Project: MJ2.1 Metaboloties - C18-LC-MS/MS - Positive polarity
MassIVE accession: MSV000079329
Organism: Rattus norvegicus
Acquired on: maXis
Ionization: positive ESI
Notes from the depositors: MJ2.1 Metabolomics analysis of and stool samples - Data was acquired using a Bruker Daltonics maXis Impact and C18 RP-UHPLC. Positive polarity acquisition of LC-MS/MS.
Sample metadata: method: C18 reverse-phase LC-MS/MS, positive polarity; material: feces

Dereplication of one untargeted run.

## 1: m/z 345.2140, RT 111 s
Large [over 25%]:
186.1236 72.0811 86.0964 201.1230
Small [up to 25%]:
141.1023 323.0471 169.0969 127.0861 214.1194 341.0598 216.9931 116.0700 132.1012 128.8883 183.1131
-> Ion C15H29N4O5+, likely [M+H]+ of C15H28N4O5; structure open. Estimated probability 0.94.
Structure candidates for C15H28N4O5 [M+H]+, most likely first: Asn-Val-Ile, CCC(C)C(NC(=O)C(NC(=O)C(N)CC(N)=O)C(C)C)C(=O)O (0.11); Asn-Val-Leu, CC(C)CC(NC(=O)C(NC(=O)C(N)CC(N)=O)C(C)C)C(=O)O (0.05); not listed (0.84)

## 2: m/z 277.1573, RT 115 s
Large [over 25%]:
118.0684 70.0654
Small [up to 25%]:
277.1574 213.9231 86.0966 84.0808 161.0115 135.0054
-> Fragment formulas: 118.0684 C5H12NS+, 70.0654 C4H8N+. Ion C12H25N2O3S+, likely [M+H]+ of C12H24N2O3S; structure open. Likely class: Carboxylic acids and derivatives. Estimated probability 0.99.

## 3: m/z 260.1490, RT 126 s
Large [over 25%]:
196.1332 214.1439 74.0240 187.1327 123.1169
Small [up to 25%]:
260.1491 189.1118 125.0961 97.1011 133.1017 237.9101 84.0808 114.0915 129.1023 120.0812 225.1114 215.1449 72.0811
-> Fragments: 214.1439 C11H20NO3+, 196.1332 C11H18NO2+, 189.1118 C9H17O4+, 187.1327 C10H19O3+, 123.1169 C9H15+, 74.0240 C2H4NO2+. Ion C12H22NO5+, likely [M+H]+ of C12H21NO5; structure open. Estimated probability 0.96.

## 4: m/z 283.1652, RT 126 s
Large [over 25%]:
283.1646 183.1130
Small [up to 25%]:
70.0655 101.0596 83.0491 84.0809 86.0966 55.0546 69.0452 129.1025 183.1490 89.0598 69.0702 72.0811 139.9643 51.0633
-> Fragment formulas: 183.1130 C9H15N2O2+, 101.0596 C5H9O2+, 83.0491 C5H7O+, 70.0655 C4H8N+. Ion C14H23N2O4+; neutral C14H22N2O4, RDBE 5; structure open.

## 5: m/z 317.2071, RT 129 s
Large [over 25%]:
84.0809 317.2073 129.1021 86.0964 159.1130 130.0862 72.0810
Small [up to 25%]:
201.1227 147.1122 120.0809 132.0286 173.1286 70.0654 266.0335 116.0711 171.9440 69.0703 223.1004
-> Main product ions: 159.1130 C7H15N2O2+, 129.1021 C6H13N2O+, 86.0964 C5H12N+, 84.0809 C5H10N+. Ion C15H29N2O5+, likely [M+H]+ of C15H28N2O5; structure open. Likely class: Carboxylic acids and derivatives. Estimated probability 0.95.
Structure candidates for C15H28N2O5 [M+H]+, most likely first: 9-[[(1S)-5-amino-1-carboxypentyl]amino]-9-oxononanoic acid, NCCCCC(NC(=O)CCCCCCCC(=O)O)C(=O)O (in silico) (0.15); 9-[[(5S)-5-amino-5-carboxypentyl]amino]-9-oxononanoic acid, NC(CCCCNC(=O)CCCCCCCC(=O)O)C(=O)O (0.07); not listed (0.78)

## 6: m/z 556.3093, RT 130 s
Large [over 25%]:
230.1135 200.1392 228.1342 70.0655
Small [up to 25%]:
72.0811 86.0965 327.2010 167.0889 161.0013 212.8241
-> Main product ions: 230.1135 C9H16N3O4+, 228.1342 C10H18N3O3+, 200.1392 C9H18N3O2+, 70.0655 C4H8N+. Ion C24H42N7O8+, likely [M+H]+ of C24H41N7O8; structure open. Estimated probability 0.94.
Structure candidates for C24H41N7O8 [M+H]+, most likely first: CCC(C)C(NC(=O)C(N)CC(N)=O)C(=O)NC(C(=O)N1CCCC1C(=O)NC(CC(N)=O)C(=O)O)C(C)C (in silico) (0.12); CC(C)CC(NC(=O)C(N)CC(N)=O)C(=O)NC(C(=O)N1CCCC1C(=O)NC(CC(N)=O)C(=O)O)C(C)C (in silico) (0.03); not listed (0.85)

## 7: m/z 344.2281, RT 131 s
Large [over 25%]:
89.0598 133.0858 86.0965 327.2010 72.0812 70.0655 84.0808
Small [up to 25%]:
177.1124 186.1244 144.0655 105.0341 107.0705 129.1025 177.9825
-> Main product ions: 327.2010 C14H31O8+, 177.1124 C8H17O4+, 133.0858 C6H13O3+, 89.0598 C4H9O2+. Ion formula C14H34NO8+; adduct and structure open. Estimated probability 1.00.

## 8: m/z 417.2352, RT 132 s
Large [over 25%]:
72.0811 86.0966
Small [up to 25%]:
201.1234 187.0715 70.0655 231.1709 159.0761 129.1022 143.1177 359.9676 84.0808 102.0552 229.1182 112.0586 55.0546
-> Fragments: 231.1709 C11H23N2O3+, 201.1234 C9H17N2O3+, 187.0715 C7H11N2O4+, 86.0966 C5H12N+, 72.0811 C4H10N+, 70.0655 C4H8N+. Ion C18H33N4O7+, likely [M+H]+ of C18H32N4O7; structure open. Estimated probability 0.99.

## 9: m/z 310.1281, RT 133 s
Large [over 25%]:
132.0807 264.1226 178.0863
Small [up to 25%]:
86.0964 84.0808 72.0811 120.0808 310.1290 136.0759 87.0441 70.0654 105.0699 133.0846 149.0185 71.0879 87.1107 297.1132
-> Fragments: 264.1226 C14H18NO4+, 132.0807 C9H10N+. Best formula C15H19NO6 as [M+H]+; not identified further.

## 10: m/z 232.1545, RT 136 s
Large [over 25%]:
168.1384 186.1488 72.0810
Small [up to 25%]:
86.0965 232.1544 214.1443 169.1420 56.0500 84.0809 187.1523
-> Assigned ions: 186.1488 C10H20NO2+, 168.1384 C10H18NO+, 72.0810 C4H10N+. Ion formula C11H22NO4+; adduct and structure open. Likely class: Carboxylic acids and derivatives. Estimated probability 1.00.

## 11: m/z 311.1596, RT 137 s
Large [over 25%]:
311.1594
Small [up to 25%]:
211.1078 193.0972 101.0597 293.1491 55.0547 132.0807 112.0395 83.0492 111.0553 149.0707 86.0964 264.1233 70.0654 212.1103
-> Fragment formulas: 293.1491 C15H21N2O4+, 211.1078 C10H15N2O3+, 193.0972 C10H13N2O2+, 101.0597 C5H9O2+. Best ion formula, uncertain: C15H23N2O5+. Estimated probability 0.68.
Structure candidates for C15H22N2O5 [M+H]+, most likely first: 5-[[3-(4-carboxybutoxy)-2-pyridinyl]amino]pentanoic acid, O=C(O)CCCCNc1ncccc1OCCCCC(=O)O (0.31); O=C(O)CCCCN(CCCCC(=O)O)c1ncccc1O (in silico) (0.03); not listed (0.66)

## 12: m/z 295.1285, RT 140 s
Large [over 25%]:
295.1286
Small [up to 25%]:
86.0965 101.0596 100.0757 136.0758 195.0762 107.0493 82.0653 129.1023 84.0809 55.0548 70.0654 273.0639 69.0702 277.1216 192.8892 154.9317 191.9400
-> Assigned ions: 136.0758 C8H10NO+, 101.0596 C5H9O2+, 100.0757 C5H10NO+, 86.0965 C5H12N+. Best ion formula, uncertain: C14H19N2O5+. Estimated probability 0.69.

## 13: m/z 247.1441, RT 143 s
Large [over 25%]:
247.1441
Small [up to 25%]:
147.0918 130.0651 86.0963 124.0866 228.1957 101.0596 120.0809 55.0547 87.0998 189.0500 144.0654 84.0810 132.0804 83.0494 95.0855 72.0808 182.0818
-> Main product ions: 147.0918 C9H11N2+, 130.0651 C9H8N+, 86.0963 C5H12N+. Ion formula C14H19N2O2+; adduct and structure open. Estimated probability 0.96.

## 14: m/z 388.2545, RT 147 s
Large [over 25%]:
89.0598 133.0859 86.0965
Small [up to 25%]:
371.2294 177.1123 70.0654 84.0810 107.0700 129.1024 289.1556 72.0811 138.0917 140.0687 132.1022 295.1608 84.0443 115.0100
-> Main product ions: 177.1123 C8H17O4+, 133.0859 C6H13O3+, 107.0700 C4H11O3+, 89.0598 C4H9O2+. Ion formula C16H38NO9+; adduct and structure open. Likely class: Organooxygen compounds. Estimated probability 0.99.

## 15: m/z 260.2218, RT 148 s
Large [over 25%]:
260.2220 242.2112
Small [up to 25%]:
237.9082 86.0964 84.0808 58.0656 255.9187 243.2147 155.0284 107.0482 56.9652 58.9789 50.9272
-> Fragments: 242.2112 C14H28NO2+, 86.0964 C5H12N+, 84.0808 C5H10N+. Ion formula C14H30NO3+; adduct and structure open. Estimated probability 0.96.

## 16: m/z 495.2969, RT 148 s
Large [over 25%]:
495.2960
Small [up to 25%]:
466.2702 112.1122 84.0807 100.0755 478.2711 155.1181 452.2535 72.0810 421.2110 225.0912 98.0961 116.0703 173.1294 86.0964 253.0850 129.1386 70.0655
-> Ion C28H39N4O4+, likely [M+H]+ of C28H38N4O4; structure open. Likely class: Macrolactams. Estimated probability 0.91.
Structure candidates for C28H38N4O4 [M+H]+, most likely first: O=C1CC2NCCCNCCCCN(CCCN1)C(=O)CCc1ccc(O)c(c1)Oc1ccc2cc1 (in silico) (0.17); O=C1CC2NCCCNCCCCN(CCCN1)C(=O)C(Cc1ccc(O)cc1)c1cc2ccc1O (in silico) (0.03); not listed (0.80)

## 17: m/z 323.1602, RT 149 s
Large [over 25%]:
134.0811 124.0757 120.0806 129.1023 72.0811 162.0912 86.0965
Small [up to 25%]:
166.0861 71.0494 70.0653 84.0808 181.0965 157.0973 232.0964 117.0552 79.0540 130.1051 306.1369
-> Peaks explained: 134.0811 C5H12NO3+, 129.1023 C6H13N2O+, 124.0757 C7H10NO+, 120.0806 C8H10N+. Best ion formula, uncertain: C16H23N2O5+. Likely class: Carboxylic acids and derivatives. Estimated probability 0.66.

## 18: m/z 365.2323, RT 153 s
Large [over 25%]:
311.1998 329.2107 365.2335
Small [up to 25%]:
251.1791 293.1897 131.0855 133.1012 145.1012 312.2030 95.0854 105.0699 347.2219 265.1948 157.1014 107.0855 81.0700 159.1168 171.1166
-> Peaks explained: 329.2107 C21H29O3+, 311.1998 C21H27O2+, 293.1897 C21H25O+, 131.0855 C10H11+. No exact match. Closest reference: 3alpha,6beta,7beta,12alpha-Tetrahydroxy-5beta-cholan-24-oic Acid, CC(CCC(=O)O)C1CCC2C3C(O)C(O)C4CC(O)CCC4(C)C3CC(O)C12C ([M+H-H2O]+ 407.2792), shifted by -42.0470 (-C3H6). 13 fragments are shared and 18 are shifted. That gives C21H33O5+. Treat the relationship as a lead only.

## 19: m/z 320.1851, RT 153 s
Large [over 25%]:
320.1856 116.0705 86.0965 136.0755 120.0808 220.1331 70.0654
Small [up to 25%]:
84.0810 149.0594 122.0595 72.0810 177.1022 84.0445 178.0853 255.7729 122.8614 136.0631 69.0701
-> Main product ions: 136.0755 C8H10NO+, 120.0808 C8H10N+, 116.0705 C5H10NO2+, 86.0965 C5H12N+. Ion formula C18H26NO4+; adduct and structure open. Estimated probability 0.98.

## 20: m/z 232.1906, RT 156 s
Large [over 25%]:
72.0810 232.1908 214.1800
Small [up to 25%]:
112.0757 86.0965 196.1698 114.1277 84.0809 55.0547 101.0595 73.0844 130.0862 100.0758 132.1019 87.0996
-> Ion C12H26NO3+, likely [M+H]+ of C12H25NO3; structure open. Estimated probability 0.98.

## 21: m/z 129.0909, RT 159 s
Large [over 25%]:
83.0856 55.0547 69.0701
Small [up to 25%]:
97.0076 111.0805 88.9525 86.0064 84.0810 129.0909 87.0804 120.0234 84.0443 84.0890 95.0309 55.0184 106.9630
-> Fragments: 111.0805 C7H11O+, 83.0856 C6H11+, 69.0701 C5H9+, 55.0547 C4H7+. Ion C7H13O2+, likely [M+H]+ of C7H12O2; structure open. Likely class: Lactones. Estimated probability 1.00.

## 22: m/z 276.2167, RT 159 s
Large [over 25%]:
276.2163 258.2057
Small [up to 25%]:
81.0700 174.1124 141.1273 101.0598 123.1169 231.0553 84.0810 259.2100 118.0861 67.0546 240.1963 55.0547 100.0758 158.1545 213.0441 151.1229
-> Fragment formulas: 258.2057 C14H28NO3+, 81.0700 C6H9+. Ion C14H30NO4+, likely [M+H]+ of C14H29NO4; structure open. Estimated probability 0.93.

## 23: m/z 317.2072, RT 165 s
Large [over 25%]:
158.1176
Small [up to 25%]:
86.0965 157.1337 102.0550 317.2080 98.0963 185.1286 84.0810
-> Assigned ions: 185.1286 C9H17N2O2+, 158.1176 C8H16NO2+, 157.1337 C8H17N2O+, 102.0550 C4H8NO2+, 98.0963 C6H12N+, 86.0965 C5H12N+. Ion C15H29N2O5+, likely [M+H]+ of C15H28N2O5; structure open. Likely class: Carboxylic acids and derivatives. Estimated probability 0.92.

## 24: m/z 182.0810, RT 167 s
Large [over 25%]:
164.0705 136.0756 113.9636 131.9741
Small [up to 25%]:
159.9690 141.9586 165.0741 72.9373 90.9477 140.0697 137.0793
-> Fragment formulas: 164.0705 C9H10NO2+, 136.0756 C8H10NO+. Ion C9H12NO3+, likely [M+H]+ of C9H11NO3; structure open. Estimated probability 0.90.

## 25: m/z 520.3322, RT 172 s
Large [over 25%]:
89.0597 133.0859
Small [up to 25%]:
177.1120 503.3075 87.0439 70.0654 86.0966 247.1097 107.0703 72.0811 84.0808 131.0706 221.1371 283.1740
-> Fragments: 177.1120 C8H17O4+, 133.0859 C6H13O3+, 89.0597 C4H9O2+. Ion formula C22H50NO12+; adduct and structure open. Likely class: Organooxygen compounds. Estimated probability 0.98.

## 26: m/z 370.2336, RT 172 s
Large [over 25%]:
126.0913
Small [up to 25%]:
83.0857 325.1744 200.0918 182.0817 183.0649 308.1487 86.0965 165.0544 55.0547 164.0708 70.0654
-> Best ion formula, uncertain: C18H32N3O5+. This ion alone may not settle the call. Estimated probability 0.58.

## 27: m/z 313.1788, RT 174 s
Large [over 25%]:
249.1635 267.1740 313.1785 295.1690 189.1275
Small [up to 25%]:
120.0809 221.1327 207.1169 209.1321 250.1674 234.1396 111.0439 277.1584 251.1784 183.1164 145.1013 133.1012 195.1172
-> Peaks explained: 295.1690 C20H23O2+, 267.1740 C19H23O+, 249.1635 C19H21+. Precursor ion composition C20H25O3+; no structure assigned.

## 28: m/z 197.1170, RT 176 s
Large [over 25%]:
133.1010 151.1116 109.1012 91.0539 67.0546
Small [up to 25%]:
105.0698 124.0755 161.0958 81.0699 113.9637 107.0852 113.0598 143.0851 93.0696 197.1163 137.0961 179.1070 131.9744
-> Assigned ions: 151.1116 C10H15O+, 133.1010 C10H13+, 109.1012 C8H13+. Ion formula C11H17O3+; adduct and structure open. Estimated probability 1.00.
Structure candidates for C11H16O3 [M+H]+, most likely first: Loliolide, CC1(C)CC(O)CC2(C)OC(=O)C=C12 (0.26); 1-oxacyclododec-9-ene-2,12-dione, O=C1CC=CCCCCCCC(=O)O1 (0.04); not listed (0.70)

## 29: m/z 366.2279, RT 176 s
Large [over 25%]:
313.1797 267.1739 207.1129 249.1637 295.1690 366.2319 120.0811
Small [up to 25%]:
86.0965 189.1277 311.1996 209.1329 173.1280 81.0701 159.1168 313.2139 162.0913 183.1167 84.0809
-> Assigned ions: 313.1797 C20H25O3+, 267.1739 C19H23O+, 249.1637 C19H21+. Ion formula C20H32NO5+; adduct and structure open. Estimated probability 0.98.
